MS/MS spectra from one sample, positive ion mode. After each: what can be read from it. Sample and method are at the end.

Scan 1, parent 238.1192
[156.138,100] [C9H18NO+ (loss of C2H3KO)] / [98.096,20] [C6H12N+ (loss of C5H9KO2)] / [238.120,16] [precursor] / [180.078,12] [C8H15KNO+ (loss of C3H6O)] / [221.153,4]
Annotation: The ion is C11H21KNO2+. Another ion of the same compound would help confirm this. Elutes at 302 s.

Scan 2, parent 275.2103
[275.212,100] [precursor] / [258.185,50] [C17H24NO+ (loss of NH3)] / [105.033,15] [C7H5O+ (loss of C10H22N2)] / [122.060,8] [C7H8NO+ (loss of C10H19N)] / [137.132,7] [C10H17+ (loss of C7H10N2O)] / [134.060,5] [C8H8NO+ (loss of C9H19N)]
Annotation: Ion C17H27N2O+, likely [M+H]+ of C17H26N2O; structure open. Likely class: Benzene and substituted derivatives. Elutes at 283 s.
Candidates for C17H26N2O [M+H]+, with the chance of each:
  CC1(C)CC(N)CC(C)(CNC(=O)c2ccccc2)C1 (0.12)
  CC1(C)CC(CNC(=O)c2ccccc2)CC(C)(C)N1 (in silico) (0.04)
  other (0.84)

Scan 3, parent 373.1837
[187.096,100] [C9H15O4+ (loss of C9H14O4)] / [111.044,32] [C6H7O2+] / [373.185,29] [precursor] / [169.086,20] [C9H13O3+] / [227.128,11] [C12H19O4+ (loss of C6H10O4)] / [288.170,9] / [129.054,8] [C6H9O3+] / [101.059,6] [C5H9O2+] / [245.138,5] [C12H21O5+ (loss of C6H8O3)] / [173.081,4] [C8H13O4+]
Annotation: The ion is C18H29O8+. Elutes at 396 s.

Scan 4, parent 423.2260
[423.227,100] [precursor] / [405.217,79] [C25H29N2O3+ (loss of H2O)] / [105.033,57] [C7H5O+] / [137.132,52] [C10H17+] / [258.185,52] [C17H24NO+ (loss of C8H7NO3)] / [302.175,42] [C18H24NO3+ (loss of C7H7NO)] / [149.023,31] [C8H5O3+] / [166.050,24] [C8H8NO3+] / [154.159,23] [C10H20N+] / [122.060,23] [C7H8NO+] / [178.050,9] [C9H8NO3+] / [134.060,8] [C8H8NO+]
Annotation: Ion C25H31N2O4+, likely [M+H]+ of C25H30N2O4; structure open. Likely class: Benzene and substituted derivatives. Elutes at 164 s.

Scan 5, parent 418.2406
[201.112,100] [C10H17O4+] / [401.216,40] [C20H33O8+ (loss of NH3)] / [117.054,39] [C5H9O3+] / [191.106,27] [C12H15O2+] / [129.054,24] [C6H9O3+] / [183.101,18] [C10H15O3+] / [111.044,15] [C6H7O2+] / [329.159,14] [C16H25O7+ (loss of C4H11NO)] / [255.158,9] [C14H23O4+ (loss of C6H13NO4)] / [173.096,7] [C12H13O+] / [251.128,6] / [311.148,5] / [101.059,4] [C5H9O2+]
Annotation: The ion is C20H36NO8+. Elutes at 480 s.

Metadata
Organism: Homo sapiens
Mass spectrometer: LTQ Orbitrap Velos
Preparation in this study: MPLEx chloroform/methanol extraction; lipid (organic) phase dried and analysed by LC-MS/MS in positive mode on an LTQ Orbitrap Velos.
Treatment: MERS-CoV delta35 mutant infection
Material: Calu-3 2B4 cells
Method: lipidomics, positive mode
Time: 7 hours
Project: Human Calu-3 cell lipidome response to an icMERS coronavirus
